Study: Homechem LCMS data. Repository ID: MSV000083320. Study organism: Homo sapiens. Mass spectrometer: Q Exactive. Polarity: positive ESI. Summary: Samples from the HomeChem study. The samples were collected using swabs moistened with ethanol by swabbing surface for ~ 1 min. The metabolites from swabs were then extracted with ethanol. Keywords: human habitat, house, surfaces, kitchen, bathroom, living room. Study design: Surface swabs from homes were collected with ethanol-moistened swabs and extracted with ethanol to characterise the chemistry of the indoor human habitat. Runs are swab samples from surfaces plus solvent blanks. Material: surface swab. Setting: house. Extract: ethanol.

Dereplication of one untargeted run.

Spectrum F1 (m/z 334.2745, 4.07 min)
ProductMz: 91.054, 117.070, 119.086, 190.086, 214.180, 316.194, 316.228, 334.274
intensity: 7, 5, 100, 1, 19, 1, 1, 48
assignment: C7H7+, C9H9+, C9H11+, -, C12H24NO2+, -, -, C21H36NO2+ (precursor)
Best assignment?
Likely formula C21H36NO2 ([M]+, ion C21H36NO2+). Class: Benzene and substituted derivatives.
Ranked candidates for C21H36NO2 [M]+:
- CCc1ccc(C[N+](C)(C)CCCCCCCCCC(=O)O)cc1 (in silico) 13%
- not listed 87%

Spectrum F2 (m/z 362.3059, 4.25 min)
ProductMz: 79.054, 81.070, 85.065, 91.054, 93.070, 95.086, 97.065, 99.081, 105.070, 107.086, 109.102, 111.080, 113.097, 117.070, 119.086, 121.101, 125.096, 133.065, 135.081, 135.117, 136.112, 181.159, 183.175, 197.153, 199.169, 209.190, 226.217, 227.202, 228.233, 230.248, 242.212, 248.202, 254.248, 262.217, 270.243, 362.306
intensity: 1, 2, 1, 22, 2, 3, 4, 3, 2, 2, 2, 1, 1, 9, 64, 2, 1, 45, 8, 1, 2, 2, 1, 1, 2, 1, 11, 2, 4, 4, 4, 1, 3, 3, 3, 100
assignment: -, -, -, C7H7+, -, C7H11+, C6H9O+, C6H11O+, -, -, -, -, -, C9H9+, C9H11+, -, -, C9H9O+, C9H11O+, -, -, -, -, -, -, -, C14H28NO+, -, C14H30NO+, C14H32NO+, C14H28NO2+, -, C16H32NO+, -, C16H32NO2+ (C7H8 lost), C23H40NO2+ (precursor)
Identity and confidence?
Best ion formula, uncertain: C23H40NO2+.

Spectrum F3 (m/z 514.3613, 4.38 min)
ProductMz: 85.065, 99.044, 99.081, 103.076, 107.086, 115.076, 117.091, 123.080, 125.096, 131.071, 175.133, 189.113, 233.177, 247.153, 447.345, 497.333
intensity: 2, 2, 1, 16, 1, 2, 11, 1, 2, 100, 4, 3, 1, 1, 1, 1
assignment: -, -, -, C5H11O2+, -, -, C6H13O2+, -, -, C6H11O3+, C9H19O3+, -, -, -, -, -
What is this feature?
Likely formula C24H48O10 ([M+NH4]+, ion C24H52NO10+). Class: Organooxygen compounds.
Ranked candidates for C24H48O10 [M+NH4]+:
- CC(O)COC(C)COC(C)COC(C)COC(C)COC(C)COC(C)COC(C)C(=O)O (in silico) 13%
- CC(O)COC(C)COC(C)COC(C)COC(C)COC(C)COC(C)COCCC(=O)O 10%
- CC(O)COC(C)COC(C)COC(C)C(=O)OC(C)COC(C)COC(C)COC(C)CO 4%
- not listed 73%

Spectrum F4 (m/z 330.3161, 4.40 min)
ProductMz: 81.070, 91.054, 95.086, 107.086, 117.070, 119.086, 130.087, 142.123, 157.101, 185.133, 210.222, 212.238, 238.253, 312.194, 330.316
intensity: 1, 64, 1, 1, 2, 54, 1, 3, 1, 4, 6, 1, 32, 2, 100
assignment: -, C7H7+, -, -, -, C9H11+, -, -, -, -, C14H28N+, -, C16H32N+ (C7H8 lost), -, C23H40N+ (precursor)
Annotation?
Composition C23H40N+; not identified further.

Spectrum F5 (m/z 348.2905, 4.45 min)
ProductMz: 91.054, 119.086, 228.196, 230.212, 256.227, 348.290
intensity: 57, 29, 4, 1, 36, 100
assignment: C7H7+, C9H11+, C13H26NO2+, -, C15H30NO2+ (C7H8 lost), C22H38NO2+ (precursor)
Best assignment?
Composition C22H38NO2+; not identified further.
